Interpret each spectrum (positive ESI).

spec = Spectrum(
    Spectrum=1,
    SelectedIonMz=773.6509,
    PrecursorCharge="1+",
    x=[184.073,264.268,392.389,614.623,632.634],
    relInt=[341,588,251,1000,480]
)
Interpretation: Ion formula C44H90N2O6P+; adduct and structure open. Class: Organic phosphoric acids and derivatives. tR 24.2 min.
Peak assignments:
632.634: C42H82NO2+ (loss of C2H8NO4P)
614.623: C42H80NO+ (loss of C2H10NO5P)
392.389: C26H50NO+
264.268: C18H34N+
184.073: C5H15NO4P+

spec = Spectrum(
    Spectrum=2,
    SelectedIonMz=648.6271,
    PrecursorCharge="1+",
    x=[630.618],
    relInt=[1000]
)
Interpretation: Ion formula C42H82NO3+; adduct and structure open. Class: Sphingolipids. tR 24.3 min.
Peak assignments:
630.618: C42H80NO2+ (loss of H2O)

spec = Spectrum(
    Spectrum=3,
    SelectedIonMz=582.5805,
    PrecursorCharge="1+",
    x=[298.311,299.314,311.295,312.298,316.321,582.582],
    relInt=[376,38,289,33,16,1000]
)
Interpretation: Ion formula C37H76NO3+; adduct and structure open. tR 24.8 min.
Peak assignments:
582.582: precursor
316.321: C19H42NO2+
311.295: C20H39O2+
298.311: C19H40NO+

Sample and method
Source: Homo sapiens
Method: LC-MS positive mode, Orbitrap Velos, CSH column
Extract: modified Folch chloroform/methanol
Material: plasma
Data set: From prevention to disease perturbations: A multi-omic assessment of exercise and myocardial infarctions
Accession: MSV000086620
